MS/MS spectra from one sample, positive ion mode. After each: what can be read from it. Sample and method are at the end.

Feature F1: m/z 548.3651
73.0650 : 16, 86.0965 : 13, 87.0441 : 83 (C4H7O2+), 89.0597 : 999 (C4H9O2+), 90.0630 : 44, 91.0754 : 11, 131.0706 : 36, 133.0862 : 708 (C6H13O3+), 134.0894 : 41, 175.0967 : 21, 177.1123 : 184 (C8H17O4+), 178.1155 : 19, 221.1383 : 34, 283.1744 : 13, 503.3061 : 45 (C22H47O12+ (C2H7N lost)), 504.3090 : 12, 548.3652 : 21 (precursor)
Annotation?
Likely formula C24H50O12 ([M+NH4]+, ion C24H54NO12+). Likely class: Organooxygen compounds. RT = 159 s.
Structure candidates for C24H50O12 [M+NH4]+, most likely first: CCOCCOCCOCCOCCOCCOCCOCCOCCOCCOCCOCCO (in silico) (13%); something else (87%)

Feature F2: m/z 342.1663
86.0600 : 7, 86.0965 : 7, 87.0441 : 47 (C4H7O2+), 89.0597 : 9 (C4H9O2+), 105.0701 : 13 (C8H9+), 116.0708 : 12 (C5H10NO2+), 133.0650 : 12 (C9H9O+), 134.0603 : 9 (C8H8NO+), 136.0760 : 155 (C8H10NO+), 137.0795 : 12, 150.0914 : 15 (C9H12NO+), 154.0863 : 33 (C8H12NO2+), 161.0595 : 7 (C10H9O2+), 163.0753 : 8 (C10H11O2+), 178.0865 : 48 (C10H12NO2+), 179.0703 : 9 (C10H11O3+), 196.0973 : 93 (C10H14NO3+), 197.1011 : 9, 214.1076 : 172 (C10H16NO4+), 215.1110 : 21, 324.1553 : 19 (C15H22N3O5+ (H2O lost)), 342.1660 : 999 (precursor)
Identity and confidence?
C15H24N3O6+ fits the precursor and fragments; [M+H]+ of C15H23N3O6. Structure not assigned. RT = 91 s

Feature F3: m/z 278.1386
55.0547 : 118 (C4H7+), 70.0654 : 88 (C4H8N+), 81.0337 : 75 (C5H5O+), 83.0493 : 101 (C5H7O+), 85.0285 : 72 (C4H5O2+), 86.0963 : 77 (C5H12N+), 95.0856 : 67 (C7H11+), 101.0598 : 308 (C5H9O2+), 113.0597 : 93 (C6H9O2+), 120.0809 : 76 (C8H10N+), 123.0439 : 69 (C7H7O2+), 143.0705 : 100 (C7H11O3+), 143.1070 : 98 (C8H15O2+), 149.0960 : 162 (C10H13O+), 166.0865 : 105 (C9H12NO2+), 178.0866 : 357 (C10H12NO2+), 207.1382 : 300 (C13H19O2+ (C2HNO2 lost)), 225.1485 : 193, 225.9808 : 87, 233.1646 : 80, 255.9897 : 68, 278.1384 : 999 (precursor)
Annotation?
Likely formula C15H19NO4 ([M+H]+, ion C15H20NO4+). RT = 97 s

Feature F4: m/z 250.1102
69.0702 : 97 (C5H9+), 76.0218 : 94 (C2H6NS+), 84.0810 : 32, 86.0965 : 75 (C5H12N+), 100.0759 : 24, 101.0600 : 32, 103.0577 : 116 (C5H11S+), 118.0323 : 75 (C4H8NOS+), 122.0272 : 999 (C3H8NO2S+), 123.0308 : 33, 129.1024 : 49, 134.0605 : 27, 146.0272 : 88 (C5H8NO2S+), 152.0710 : 44 (C8H10NO2+ (C2H10O2S lost)), 164.0376 : 576 (C5H10NO3S+ (C5H10O lost)), 165.0413 : 33, 192.1025 : 29, 204.0664 : 26, 206.1185 : 28, 207.0765 : 62, 233.0926 : 62, 250.1094 : 72 (precursor)
What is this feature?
Likely formula C10H19NO4S ([M+H]+, ion C10H20NO4S+). Likely class: Carboxylic acids and derivatives. RT = 112 s.
Structure candidates for C10H19NO4S [M+H]+, most likely first: N-acetylfelinine*, CC(=O)NC(CSC(C)(C)CCO)C(=O)O (17%); CC(=O)NC(CSCCC(C)(C)O)C(=O)O (4%); something else (79%)

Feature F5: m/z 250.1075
55.0547 : 253 (C4H7+), 86.0965 : 181 (C5H12N+), 95.0491 : 383 (C6H7O+), 101.0598 : 886 (C5H9O2+), 134.0966 : 639 (C9H12N+), 137.0462 : 360, 143.0704 : 138 (C7H11O3+), 150.0373 : 176, 152.0530 : 608, 152.0706 : 225 (C8H10NO2+ (C5H6O2 lost)), 157.0606 : 265, 158.0963 : 286 (C11H12N+ (C2H4O4 lost)), 176.1072 : 867 (C11H14NO+ (C2H2O3 lost)), 193.1341 : 167, 204.1022 : 999 (C12H14NO2+ (CH2O2 lost)), 205.1054 : 130, 222.1123 : 128 (C12H16NO3+ (CO lost)), 231.1130 : 240, 232.0608 : 137, 232.0968 : 159 (C13H14NO3+ (H2O lost)), 232.1172 : 171, 250.1071 : 705 (precursor)
Which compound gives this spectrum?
The ion is C13H16NO4+. RT = 72 s

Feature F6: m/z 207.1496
55.0547 : 26, 58.0656 : 999 (C3H8N+), 59.0689 : 30, 83.0492 : 28, 84.9598 : 29, 87.0442 : 41, 93.0698 : 28, 99.0805 : 23, 107.0857 : 33, 109.0648 : 25, 122.0966 : 33, 149.0598 : 51, 149.0962 : 117 (C10H13O+ (C2H6N2 lost)), 151.0756 : 27, 156.9748 : 32, 161.0962 : 25, 184.9697 : 80, 190.0864 : 24, 190.1079 : 35, 190.1232 : 28, 202.9807 : 23, 207.1496 : 100 (precursor)
What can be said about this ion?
Likely formula C12H18N2O ([M+H]+, ion C12H19N2O+). RT = 100 s

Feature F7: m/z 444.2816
70.0655 : 59 (C4H8N+), 72.0810 : 42 (C4H10N+), 84.0445 : 32, 84.0808 : 38, 86.0965 : 999 (C5H12N+), 89.0709 : 34, 101.0709 : 32, 129.1024 : 41 (C6H13N2O+), 130.0501 : 203 (C5H8NO3+), 147.0767 : 528 (C5H11N2O3+), 148.0801 : 36, 184.0607 : 45 (C8H10NO4+), 199.1810 : 375 (C11H23N2O+), 200.1037 : 32, 201.0876 : 170 (C8H13N2O4+), 218.1136 : 603 (C8H16N3O4+), 219.1172 : 73, 220.1193 : 92, 227.1755 : 185 (C12H23N2O2+), 229.1550 : 32, 245.1861 : 88 (C12H25N2O3+), 349.2621 : 30
Annotation?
Likely formula C20H37N5O6 ([M+H]+, ion C20H38N5O6+). RT = 107 s

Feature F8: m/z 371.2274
73.0650 : 11, 87.0441 : 45 (C4H7O2+), 89.0597 : 999 (C4H9O2+), 90.0631 : 42, 131.0705 : 13, 133.0862 : 537 (C6H13O3+), 134.0895 : 33, 177.1123 : 102 (C8H17O4+), 327.2018 : 12, 371.2278 : 23 (precursor)
Identity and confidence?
Octaethylene glycol, OCCOCCOCCOCCOCCOCCOCCOCCO; C16H34O9, [M+H]+. No standard was run. Likely class: Organooxygen compounds. RT = 143 s.
Structure candidates for C16H34O9 [M+H]+, most likely first: Octaethylene glycol, OCCOCCOCCOCCOCCOCCOCCOCCO (92%); something else (8%)

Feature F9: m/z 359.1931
70.0654 : 225 (C4H8N+), 72.0810 : 411 (C4H10N+), 84.0445 : 131 (C4H6NO+), 84.0809 : 116 (C5H10N+), 86.0601 : 101 (C4H8NO+), 86.0965 : 999 (C5H12N+), 87.0441 : 910 (C4H7O2+), 89.0596 : 105 (C4H9O2+), 100.0758 : 112 (C5H10NO+), 116.0708 : 260 (C5H10NO2+), 131.0706 : 219 (C6H11O3+), 132.1022 : 594 (C6H14NO2+), 167.0816 : 208 (C8H11N2O2+), 182.1292 : 566 (C9H16N3O+), 183.1132 : 519 (C9H15N2O2+), 185.1651 : 116 (C10H21N2O+), 200.1399 : 217 (C9H18N3O2+), 210.1241 : 173 (C10H16N3O2+), 215.1393 : 105 (C10H19N2O3+), 234.0760 : 127 (C12H12NO4+), 341.2184 : 139, 359.1931 : 164 (precursor)
What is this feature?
Likely formula C15H26N4O6 ([M+H]+, ion C15H27N4O6+). RT = 123 s

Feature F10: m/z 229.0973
74.0239 : 47 (C2H4NO2+), 95.0491 : 95 (C6H7O+), 95.0855 : 46, 99.0441 : 112 (C5H7O2+), 100.0758 : 41, 109.0649 : 48 (C7H9O+), 125.0600 : 77 (C7H9O2+), 130.0654 : 165 (C9H8N+ (C4H5NO2 lost)), 135.0808 : 37, 144.0811 : 61 (C10H10N+ (C3H3NO2 lost)), 146.0603 : 121 (C9H8NO+ (C4H5NO lost)), 153.0911 : 92, 154.0651 : 53 (C11H8N+ (C2H5NO2 lost)), 158.0964 : 999 (C11H12N+ (C2HNO2 lost)), 168.0808 : 186 (C12H10N+ (CH3NO2 lost)), 183.0920 : 627 (C12H11N2+ (CH2O2 lost)), 184.0954 : 89, 188.0709 : 357 (C11H10NO2+ (C2H3N lost)), 193.1228 : 84, 195.1021 : 40, 214.0865 : 306, 229.0972 : 880 (precursor)
Annotation?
The ion is C13H13N2O2+. RT = 140 s

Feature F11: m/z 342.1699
58.0656 : 325 (C3H8N+), 70.0655 : 287 (C4H8N+), 72.0811 : 145 (C4H10N+), 81.0337 : 129 (C5H5O+), 84.0809 : 140 (C5H10N+), 86.0965 : 555 (C5H12N+), 87.0441 : 214 (C4H7O2+), 89.0598 : 999, 99.0441 : 97 (C5H7O2+), 101.0598 : 107 (C5H9O2+), 116.0708 : 221 (C5H10NO2+), 119.0165 : 102, 133.0862 : 720, 177.1125 : 123, 184.0971 : 431 (C9H14NO3+), 199.1811 : 144, 224.1283 : 100 (C12H18NO3+), 229.1548 : 93, 265.0862 : 148 (C17H13O3+ (C3H11NO lost)), 297.1115 : 243 (C18H17O4+ (C2H7N lost)), 327.2015 : 270, 342.1702 : 643 (precursor)
What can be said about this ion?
The ion is C20H24NO4+. RT = 151 s

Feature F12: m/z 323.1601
55.0547 : 80 (C4H7+), 83.0856 : 138 (C6H11+), 124.0759 : 130 (C7H10NO+), 126.0915 : 571 (C7H12NO+), 136.0760 : 117 (C8H10NO+), 137.0600 : 28, 164.0705 : 999 (C9H10NO2+), 165.0547 : 46 (C9H9O3+), 165.0739 : 56, 182.0815 : 798 (C9H12NO3+), 183.0655 : 20, 183.0848 : 48, 200.0921 : 28
Which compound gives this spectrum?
Ion formula probably C16H23N2O5+. Another ion of the same compound would help confirm this. RT = 163 s

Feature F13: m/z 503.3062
59.0496 : 11, 73.0650 : 18, 87.0441 : 104 (C4H7O2+), 89.0597 : 999 (C4H9O2+), 90.0630 : 47, 103.0390 : 172, 103.0754 : 14, 131.0705 : 36 (C6H11O3+), 133.0862 : 522 (C6H13O3+), 134.0895 : 34, 147.0654 : 18, 175.0967 : 15 (C8H15O4+), 177.1123 : 92 (C8H17O4+), 221.1379 : 12 (C10H21O5+)
Best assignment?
undecaethylene glycol, C22H46O12, [M+H]+, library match (level 2). SMILES OCCOCCOCCOCCOCCOCCOCCOCCOCCOCCOCCO. Compound class: Organic oxygen compounds / Organooxygen compounds. RT = 159 s

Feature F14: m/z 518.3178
59.0496 : 22, 70.0654 : 34, 72.0810 : 25, 73.0650 : 25, 84.0808 : 39, 86.0965 : 32, 87.0441 : 229 (C4H7O2+), 89.0597 : 999 (C4H9O2+), 90.0631 : 25, 103.0390 : 549 (C4H7O3+), 103.0754 : 22, 104.0425 : 26, 131.0705 : 65 (C6H11O3+), 133.0862 : 548 (C6H13O3+), 147.0654 : 58 (C6H11O4+), 163.0963 : 23, 175.0965 : 39, 177.1124 : 122 (C8H17O4+), 191.0912 : 26, 221.1384 : 27, 235.1179 : 26, 473.2596 : 22
Best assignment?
Likely formula C22H44O12 ([M+NH4]+, ion C22H48NO12+). Likely class: Carboxylic acids and derivatives. RT = 156 s.
Structure candidates for C22H44O12 [M+NH4]+, most likely first: CCOC(=O)COCCOCCOCCOCCOCCOCCOCCOCCOCCO (in silico) (20%); COC(=O)CCOCCOCCOCCOCCOCCOCCOCCOCCOCCO (3%); something else (77%)

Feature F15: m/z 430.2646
70.0654 : 285, 72.0809 : 179, 84.0809 : 290, 86.0965 : 999, 87.0441 : 266 (C4H7O2+), 89.0597 : 747 (C4H9O2+), 101.0600 : 125 (C5H9O2+), 102.0552 : 95, 103.0391 : 383 (C4H7O3+), 115.0757 : 223 (C6H11O2+), 116.0710 : 116, 120.0811 : 119, 129.1027 : 127, 130.0502 : 100, 130.0868 : 115, 131.0708 : 104 (C6H11O3+), 133.0862 : 513 (C6H13O3+), 143.1185 : 103, 177.1126 : 137 (C8H17O4+), 180.1021 : 262 (C10H14NO2+), 182.1179 : 310 (C10H16NO2+), 385.2096 : 100
Identity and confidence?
The ion is C18H40NO10+. RT = 146 s

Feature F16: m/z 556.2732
70.0654 : 35, 73.0650 : 18, 86.0964 : 16, 87.0441 : 101 (C4H7O2+), 89.0597 : 913 (C4H9O2+), 90.0631 : 41, 98.9842 : 48 (H4O4P+), 125.0001 : 999 (C2H6O4P+), 126.0033 : 24, 131.0705 : 16, 133.0862 : 396 (C6H13O3+), 134.0896 : 23, 143.0706 : 30, 169.0262 : 303 (C4H10O5P+), 177.1124 : 74 (C8H17O4+), 213.0525 : 70 (C6H14O6P+), 257.0784 : 69 (C8H18O7P+), 275.1388 : 18, 301.1047 : 46 (C10H22O8P+), 345.1304 : 27, 539.2476 : 177 (C20H44O14P+ (NH3 lost)), 540.2516 : 48
Annotation?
Likely formula C20H43O14P ([M+NH4]+, ion C20H47NO14P+). Likely class: Organic phosphoric acids and derivatives. RT = 140 s.
Structure candidates for C20H43O14P [M+NH4]+, most likely first: O=P(O)(O)OCCOCCOCCOCCOCCOCCOCCOCCOCCOCCO (in silico) (14%); O=P(O)(OCCOCCOCCOCCOCCO)OCCOCCOCCOCCOCCO (in silico) (5%); something else (81%)

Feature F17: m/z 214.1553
60.0560 : 49, 69.0702 : 173 (C5H9+), 81.0700 : 19, 86.0601 : 93 (C4H8NO+), 87.0441 : 193 (C4H7O2+), 104.0706 : 113 (C4H10NO2+), 107.0492 : 28, 128.0820 : 70 (C5H10N3O+ (C5H10O lost)), 129.0661 : 23, 146.0926 : 999 (C5H12N3O2+ (C5H8 lost)), 147.0957 : 53, 154.0652 : 22, 156.0292 : 19, 163.0753 : 22, 167.0703 : 62, 168.0736 : 20, 168.0808 : 44, 180.1385 : 26, 181.0862 : 29, 198.0918 : 19, 198.1493 : 47, 214.1552 : 803 (precursor)
Annotation?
Likely formula C10H19N3O2 ([M+H]+, ion C10H20N3O2+). RT = 130 s.
Structure candidates for C10H19N3O2 [M+H]+, most likely first: CC(C)=CCNC(N)=NCCCC(=O)O (21%); N-(3-carboxypropyl)-N-(3-methyl-2-butenyl) guanidine, CC(C)=CCN(CCCC(=O)O)C(=N)N (10%); CC(C)=CCOC(=O)CCCN=C(N)N (in silico) (6%); something else (63%)

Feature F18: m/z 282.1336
55.0547 : 19, 56.0500 : 14, 83.0493 : 12, 100.0758 : 115 (C5H10NO+), 101.0598 : 352 (C5H9O2+), 102.0632 : 20, 118.0864 : 999 (C5H12NO2+), 119.0898 : 52, 123.0443 : 19, 137.0602 : 13, 165.0548 : 731 (C9H9O3+), 166.0581 : 70, 282.1335 : 293 (precursor)
Which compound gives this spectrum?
Ion formula probably C14H20NO5+. RT = 80 s

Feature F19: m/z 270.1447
70.0654 : 56 (C4H8N+), 81.0336 : 24 (C5H5O+), 81.0699 : 27 (C6H9+), 82.0653 : 33 (C5H8N+), 84.0808 : 39 (C5H10N+), 87.0440 : 58 (C4H7O2+), 95.0490 : 29 (C6H7O+), 108.0808 : 39 (C7H10N+), 111.0441 : 32 (C6H7O2+), 124.0760 : 212 (C7H10NO+), 125.0792 : 29, 126.0552 : 23 (C6H8NO2+), 128.1436 : 31 (C8H18N+), 142.0865 : 195 (C7H12NO2+), 143.0896 : 26, 152.0707 : 52 (C8H10NO2+), 206.0814 : 31 (C11H12NO3+ (CH8N2O lost)), 208.0968 : 32 (C11H14NO3+ (CH6N2O lost)), 234.1237 : 50 (C12H16N3O2+ (2 H2O lost)), 252.1342 : 43 (C12H18N3O3+ (H2O lost)), 254.1025 : 24, 270.1446 : 999 (precursor)
Annotation?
Ion formula probably C12H20N3O4+. RT = 85 s

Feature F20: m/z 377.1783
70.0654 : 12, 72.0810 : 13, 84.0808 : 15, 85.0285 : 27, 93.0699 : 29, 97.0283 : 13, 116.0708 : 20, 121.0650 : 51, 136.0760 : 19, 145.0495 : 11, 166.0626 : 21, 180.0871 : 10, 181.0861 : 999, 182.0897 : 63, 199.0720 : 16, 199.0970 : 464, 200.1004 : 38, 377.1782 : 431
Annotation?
No confident match or formula. RT = 96 s

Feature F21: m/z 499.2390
57.0339 : 61 (C3H5O+), 59.0496 : 133 (C3H7O+), 70.0655 : 55, 81.0337 : 62 (C5H5O+), 83.0492 : 74 (C5H7O+), 85.0285 : 390 (C4H5O2+), 86.0965 : 43, 87.0441 : 99 (C4H7O2+), 97.0284 : 191 (C5H5O2+), 99.0441 : 50 (C5H7O2+), 101.0598 : 366 (C5H9O2+), 111.0441 : 91 (C6H7O2+), 113.0598 : 80 (C6H9O2+), 127.0392 : 59 (C6H7O3+), 137.0601 : 837 (C8H9O2+), 139.0758 : 48 (C8H11O2+), 143.0705 : 999 (C7H11O3+), 144.0739 : 53, 161.0808 : 188 (C7H13O4+), 167.0703 : 80 (C9H11O3+), 185.0814 : 130 (C9H13O4+), 261.1332 : 42 (C12H21O6+)
Annotation?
The ion is C21H39O13+. RT = 121 s

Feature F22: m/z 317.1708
71.0858 : 130 (C5H11+), 84.0445 : 268 (C4H6NO+), 86.0965 : 122 (C5H12N+), 87.0441 : 401 (C4H7O2+), 101.0598 : 123 (C5H9O2+), 110.0602 : 120 (C6H8NO+), 114.0552 : 111 (C5H8NO2+), 116.0708 : 228 (C5H10NO2+), 121.0651 : 179 (C8H9O+), 130.0502 : 754 (C5H8NO3+), 140.0168 : 128, 140.0346 : 113 (C6H6NO3+), 156.0656 : 999 (C7H10NO3+), 158.0447 : 190 (C6H8NO4+), 175.0390 : 101, 175.0868 : 409, 186.0400 : 493 (C7H8NO5+), 203.0668 : 272 (C7H11N2O5+), 217.0970 : 232 (C12H13N2O2+), 254.1385 : 134 (C13H20NO4+ (CH5NO2 lost)), 259.0601 : 211, 271.1659 : 165 (C13H23N2O4+ (CH2O2 lost))
Best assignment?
Likely formula C14H24N2O6 ([M+H]+, ion C14H25N2O6+). Likely class: Carboxylic acids and derivatives. RT = 110 s

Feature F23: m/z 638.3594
70.0654 : 109, 72.0810 : 59, 84.0809 : 136, 86.0965 : 103, 87.0442 : 83 (C4H7O2+), 89.0597 : 999 (C4H9O2+), 102.0550 : 38, 112.0754 : 42, 116.0709 : 85, 129.1023 : 53, 133.0862 : 732 (C6H13O3+), 136.0760 : 62, 155.1657 : 48, 177.1124 : 120 (C8H17O4+), 271.7133 : 47, 296.9103 : 38, 342.3374 : 39, 359.7962 : 39, 381.3045 : 49, 404.8419 : 40, 407.2282 : 42, 459.2810 : 80 (C20H43O11+)
Best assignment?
Likely formula C26H52O16 ([M+NH4]+, ion C26H56NO16+). Likely class: Organooxygen compounds. RT = 148 s.
Structure candidates for C26H52O16 [M+NH4]+, most likely first: OCCOCCOCCOCCOCCOCCOCCOCCOCCOCCOC1OC(CO)C(O)C(O)C1O (in silico) (18%); OCCOCCOCCOCCOCCOCCOCCOCCOCCOCCOCC1OC(O)C(O)C(O)C1O (4%); something else (78%)

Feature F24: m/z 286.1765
70.0654 : 160 (C4H8N+), 72.0810 : 91 (C4H10N+), 84.0808 : 25 (C5H10N+), 86.0965 : 257 (C5H12N+), 101.0598 : 24, 107.0730 : 20, 116.0708 : 999 (C5H10NO2+), 117.0740 : 62, 118.0864 : 21, 125.0599 : 22, 128.1071 : 57, 129.1024 : 225 (C6H13N2O+), 132.1022 : 36 (C6H14NO2+), 143.1181 : 509 (C7H15N2O+), 144.1021 : 43, 144.1215 : 21, 150.0916 : 42 (C9H12NO+), 157.0972 : 41, 171.1129 : 72, 196.0974 : 20, 222.1126 : 21, 268.1178 : 31
What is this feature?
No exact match. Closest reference: Leucylproline, CC(C)CC(N)C(=O)N1CCCC1C(=O)O ([M+H]+ 229.1547), shifted by +57.0215 (+C2H3NO). Formula C13H23N3O4, [M+H]+. The formula is firmer than the structure. RT = 120 s

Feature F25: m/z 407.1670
70.0654 : 99, 72.0810 : 86, 86.0965 : 66, 87.0441 : 57 (C4H7O2+), 89.0597 : 999 (C4H9O2+), 98.9844 : 59 (H4O4P+), 116.0707 : 160, 125.0001 : 859 (C2H6O4P+), 133.0862 : 481 (C6H13O3+), 136.0761 : 82, 169.0264 : 312 (C4H10O5P+), 213.0526 : 75 (C6H14O6P+), 231.9753 : 58, 236.1391 : 88, 326.2331 : 48, 390.1614 : 70, 407.1678 : 135 (precursor)
Best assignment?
Likely formula C14H31O11P ([M+H]+, ion C14H32O11P+). Likely class: Organic phosphoric acids and derivatives. RT = 76 s.
Structure candidates for C14H31O11P [M+H]+, most likely first: O=P(O)(O)OCCOCCOCCOCCOCCOCCOCCO (in silico) (20%); something else (80%)

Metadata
Organism: Homo sapiens
Acquired on: Q Exactive
Study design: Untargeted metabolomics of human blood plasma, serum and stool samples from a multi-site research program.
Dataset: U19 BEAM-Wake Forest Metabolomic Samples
Tags: Serum, Plasma, Fecal
